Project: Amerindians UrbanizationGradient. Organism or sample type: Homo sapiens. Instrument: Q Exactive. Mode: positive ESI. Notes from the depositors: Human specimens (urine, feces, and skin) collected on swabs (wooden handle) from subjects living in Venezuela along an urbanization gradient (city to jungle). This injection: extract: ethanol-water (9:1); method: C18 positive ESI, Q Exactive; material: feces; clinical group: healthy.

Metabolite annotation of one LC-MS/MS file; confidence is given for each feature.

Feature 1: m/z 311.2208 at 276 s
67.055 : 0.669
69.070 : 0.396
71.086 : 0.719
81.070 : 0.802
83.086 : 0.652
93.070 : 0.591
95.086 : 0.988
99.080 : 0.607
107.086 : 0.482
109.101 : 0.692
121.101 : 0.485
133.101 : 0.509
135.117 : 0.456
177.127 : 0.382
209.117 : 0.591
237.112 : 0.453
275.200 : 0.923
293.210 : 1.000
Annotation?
Composition C18H31O4+; not identified further. (p = 1.00).
Fragment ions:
293.210: C18H29O3+ (loss of H2O)
275.200: C18H27O2+ (loss of 2 H2O)
209.117: C12H17O3+
177.127: C12H17O+
135.117: C10H15+
133.101: C10H13+
121.101: C9H13+
109.101: C8H13+
107.086: C8H11+
99.080: C6H11O+
95.086: C7H11+
93.070: C7H9+
83.086: C6H11+
81.070: C6H9+
71.086: C5H11+
69.070: C5H9+
67.055: C5H7+

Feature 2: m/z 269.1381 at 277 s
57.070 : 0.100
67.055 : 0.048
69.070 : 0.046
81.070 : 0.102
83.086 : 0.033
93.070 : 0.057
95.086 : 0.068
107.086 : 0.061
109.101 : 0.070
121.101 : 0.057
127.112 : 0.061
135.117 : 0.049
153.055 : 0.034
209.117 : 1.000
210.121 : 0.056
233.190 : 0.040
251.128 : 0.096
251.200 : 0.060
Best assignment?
Composition C14H21O5+; not identified further. (p = 0.99).
Fragment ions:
251.128: C14H19O4+ (loss of H2O)
209.117: C12H17O3+ (loss of C2H4O2)
135.117: C10H15+
127.112: C8H15O+
121.101: C9H13+
109.101: C8H13+
107.086: C8H11+
95.086: C7H11+
93.070: C7H9+
81.070: C6H9+
69.070: C5H9+
67.055: C5H7+
57.070: C4H9+

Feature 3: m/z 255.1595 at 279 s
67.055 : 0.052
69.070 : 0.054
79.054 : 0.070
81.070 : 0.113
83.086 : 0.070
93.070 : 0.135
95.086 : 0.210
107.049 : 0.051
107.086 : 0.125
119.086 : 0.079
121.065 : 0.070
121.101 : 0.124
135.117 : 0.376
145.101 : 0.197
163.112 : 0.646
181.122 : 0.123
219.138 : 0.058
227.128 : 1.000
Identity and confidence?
Composition C14H23O4+; not identified further. (p = 1.00).
Fragment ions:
227.128: C12H19O4+ (loss of C2H4)
219.138: C14H19O2+ (loss of 2 H2O)
181.122: C11H17O2+ (loss of C3H6O2)
163.112: C11H15O+ (loss of C3H8O3)
145.101: C11H13+
135.117: C10H15+
121.101: C9H13+
121.065: C8H9O+
119.086: C9H11+
107.086: C8H11+
107.049: C7H7O+
95.086: C7H11+
93.070: C7H9+
83.086: C6H11+
81.070: C6H9+
79.054: C6H7+
69.070: C5H9+
67.055: C5H7+

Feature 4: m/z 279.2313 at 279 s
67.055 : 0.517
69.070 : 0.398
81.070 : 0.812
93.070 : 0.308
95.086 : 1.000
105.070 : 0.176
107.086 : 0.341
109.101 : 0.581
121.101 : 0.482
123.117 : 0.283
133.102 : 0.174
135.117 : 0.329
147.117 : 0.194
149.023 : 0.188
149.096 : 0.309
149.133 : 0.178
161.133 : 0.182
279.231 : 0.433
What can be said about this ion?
Composition C18H31O2+; not identified further. Class: Fatty Acyls. (p = 1.00).
Fragment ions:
279.231: precursor
161.133: C12H17+
149.133: C11H17+
149.096: C10H13O+
147.117: C11H15+
135.117: C10H15+
133.102: C10H13+
123.117: C9H15+
121.101: C9H13+
109.101: C8H13+
107.086: C8H11+
105.070: C8H9+
95.086: C7H11+
93.070: C7H9+
81.070: C6H9+
69.070: C5H9+
67.055: C5H7+

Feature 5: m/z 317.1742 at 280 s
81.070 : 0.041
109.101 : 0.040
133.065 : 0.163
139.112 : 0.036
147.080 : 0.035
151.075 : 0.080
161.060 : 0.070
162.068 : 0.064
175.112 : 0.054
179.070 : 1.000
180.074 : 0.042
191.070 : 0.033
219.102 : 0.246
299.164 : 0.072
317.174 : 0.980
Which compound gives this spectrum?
Composition C19H25O4+; not identified further. (p = 0.99).
Fragment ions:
317.174: precursor
299.164: C19H23O3+ (loss of H2O)
219.102: C13H15O3+ (loss of C6H10O)
179.070: C10H11O3+
175.112: C12H15O+
161.060: C10H9O2+
151.075: C9H11O2+
133.065: C9H9O+
81.070: C6H9+

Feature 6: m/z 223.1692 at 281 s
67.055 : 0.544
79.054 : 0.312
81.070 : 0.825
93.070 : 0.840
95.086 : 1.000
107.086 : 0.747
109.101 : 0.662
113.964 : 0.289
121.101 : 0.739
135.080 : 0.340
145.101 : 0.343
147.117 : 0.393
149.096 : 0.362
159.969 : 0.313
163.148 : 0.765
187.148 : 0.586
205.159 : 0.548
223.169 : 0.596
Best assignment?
Composition C14H23O2+; not identified further. (p = 1.00).
Fragment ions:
223.169: precursor
205.159: C14H21O+ (loss of H2O)
187.148: C14H19+ (loss of 2 H2O)
163.148: C12H19+ (loss of C2H4O2)
149.096: C10H13O+ (loss of C4H10O)
147.117: C11H15+ (loss of C3H8O2)
145.101: C11H13+ (loss of C3H10O2)
135.080: C9H11O+ (loss of C5H12O)
121.101: C9H13+
109.101: C8H13+
107.086: C8H11+
95.086: C7H11+
93.070: C7H9+
81.070: C6H9+
79.054: C6H7+
67.055: C5H7+

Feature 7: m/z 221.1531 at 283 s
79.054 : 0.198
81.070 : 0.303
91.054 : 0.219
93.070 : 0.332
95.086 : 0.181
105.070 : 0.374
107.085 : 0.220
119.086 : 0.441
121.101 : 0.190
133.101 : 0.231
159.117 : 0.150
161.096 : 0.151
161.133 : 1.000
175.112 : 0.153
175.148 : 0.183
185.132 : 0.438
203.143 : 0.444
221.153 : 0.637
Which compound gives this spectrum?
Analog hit: Walleminone | C=C1CC(O)C(O)C(C)C(=O)CC2C1CC2(C)C | [M+H-H2O]+ | delta -14.0157 | -CH2. Ion formula C14H21O2+. The link is tentative.
Fragment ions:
221.153: precursor
203.143: C14H19O+ (loss of H2O)
185.132: C14H17+ (loss of 2 H2O)
175.148: C13H19+ (loss of CH2O2)
175.112: C12H15O+ (loss of C2H6O)
161.133: C12H17+ (loss of C2H4O2)
161.096: C11H13O+ (loss of C3H8O)
159.117: C12H15+ (loss of C2H6O2)
133.101: C10H13+ (loss of C4H8O2)
121.101: C9H13+
119.086: C9H11+
107.085: C8H11+
105.070: C8H9+
95.086: C7H11+
93.070: C7H9+
91.054: C7H7+
81.070: C6H9+
79.054: C6H7+

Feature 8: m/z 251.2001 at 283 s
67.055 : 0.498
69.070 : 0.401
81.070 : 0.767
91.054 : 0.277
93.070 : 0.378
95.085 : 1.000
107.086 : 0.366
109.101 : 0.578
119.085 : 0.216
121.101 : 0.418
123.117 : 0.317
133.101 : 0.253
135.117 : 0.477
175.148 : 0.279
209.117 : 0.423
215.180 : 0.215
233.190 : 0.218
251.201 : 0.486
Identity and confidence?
Composition C16H27O2+; not identified further. Class: Fatty Acyls. (p = 1.00).
Fragment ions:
251.201: precursor
233.190: C16H25O+ (loss of H2O)
215.180: C16H23+ (loss of 2 H2O)
175.148: C13H19+ (loss of C3H8O2)
135.117: C10H15+
133.101: C10H13+
123.117: C9H15+
121.101: C9H13+
119.085: C9H11+
109.101: C8H13+
107.086: C8H11+
95.085: C7H11+
93.070: C7H9+
91.054: C7H7+
81.070: C6H9+
69.070: C5H9+
67.055: C5H7+

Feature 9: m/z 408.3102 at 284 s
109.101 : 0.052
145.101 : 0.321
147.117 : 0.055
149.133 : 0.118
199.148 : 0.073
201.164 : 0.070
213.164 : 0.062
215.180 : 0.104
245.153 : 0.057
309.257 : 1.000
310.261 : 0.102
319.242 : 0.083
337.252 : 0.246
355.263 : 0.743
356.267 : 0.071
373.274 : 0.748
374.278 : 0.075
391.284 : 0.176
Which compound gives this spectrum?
Level 3: C24H38O4 | [M+NH4]+ | 12-Ketolithocholic acid or isomer | CC(CCC(=O)O)C1CCC2C3CCC4CC(O)CCC4(C)C3CC(=O)C12C. Compound class: Lipids and lipid-like molecules / Steroids and steroid derivatives.
Fragment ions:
391.284: C24H39O4+ (loss of NH3)
373.274: C24H37O3+ (loss of H2O + NH3)
355.263: C24H35O2+ (loss of 2 H2O + NH3)
337.252: C24H33O+ (loss of H9NO3)
309.257: C23H33+ (loss of CH9NO4)
215.180: C16H23+
213.164: C16H21+
201.164: C15H21+
199.148: C15H19+
149.133: C11H17+
147.117: C11H15+
145.101: C11H13+
109.101: C8H13+

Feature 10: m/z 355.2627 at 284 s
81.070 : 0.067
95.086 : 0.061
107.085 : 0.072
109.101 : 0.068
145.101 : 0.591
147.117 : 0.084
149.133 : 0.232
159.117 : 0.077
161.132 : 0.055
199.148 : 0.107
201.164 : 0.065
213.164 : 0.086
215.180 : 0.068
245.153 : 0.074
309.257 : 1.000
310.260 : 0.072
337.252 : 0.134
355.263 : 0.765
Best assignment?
Composition C24H35O2+; not identified further. Class: Steroids and steroid derivatives. Possibly formed in the source. (p = 1.00) Co-elutes with 9, which gives this ion as a fragment: possibly formed in the source.
Fragment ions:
355.263: precursor
337.252: C24H33O+ (loss of H2O)
309.257: C23H33+ (loss of CH2O2)
245.153: C16H21O2+
215.180: C16H23+
213.164: C16H21+
201.164: C15H21+
199.148: C15H19+
161.132: C12H17+
159.117: C12H15+
149.133: C11H17+
147.117: C11H15+
145.101: C11H13+
109.101: C8H13+
107.085: C8H11+
95.086: C7H11+
81.070: C6H9+

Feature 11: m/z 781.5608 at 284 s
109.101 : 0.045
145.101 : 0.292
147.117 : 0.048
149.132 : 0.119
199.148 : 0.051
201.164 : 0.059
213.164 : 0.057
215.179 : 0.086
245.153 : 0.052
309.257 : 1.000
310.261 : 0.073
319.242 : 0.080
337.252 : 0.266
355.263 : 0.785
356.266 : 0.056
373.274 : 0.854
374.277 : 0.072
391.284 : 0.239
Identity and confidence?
Composition C48H77O8+; not identified further. Class: Steroids and steroid derivatives. (p = 1.00).
Fragment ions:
391.284: C24H39O4+
373.274: C24H37O3+
355.263: C24H35O2+
337.252: C24H33O+
319.242: C24H31+
309.257: C23H33+
245.153: C16H21O2+
215.179: C16H23+
213.164: C16H21+
201.164: C15H21+
199.148: C15H19+
149.132: C11H17+
147.117: C11H15+
145.101: C11H13+
109.101: C8H13+

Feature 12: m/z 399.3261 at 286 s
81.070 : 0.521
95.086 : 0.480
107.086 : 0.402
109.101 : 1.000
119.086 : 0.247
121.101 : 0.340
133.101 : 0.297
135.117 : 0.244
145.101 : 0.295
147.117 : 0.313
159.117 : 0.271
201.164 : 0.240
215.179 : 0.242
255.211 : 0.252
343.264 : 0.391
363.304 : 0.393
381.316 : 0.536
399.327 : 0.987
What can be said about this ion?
Composition C27H43O2+; not identified further. Class: Steroids and steroid derivatives. (p = 1.00).
Fragment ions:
399.327: precursor
381.316: C27H41O+ (loss of H2O)
363.304: C27H39+ (loss of 2 H2O)
343.264: C23H35O2+ (loss of C4H8)
255.211: C19H27+
215.179: C16H23+
201.164: C15H21+
159.117: C12H15+
147.117: C11H15+
145.101: C11H13+
135.117: C10H15+
133.101: C10H13+
121.101: C9H13+
119.086: C9H11+
109.101: C8H13+
107.086: C8H11+
95.086: C7H11+
81.070: C6H9+
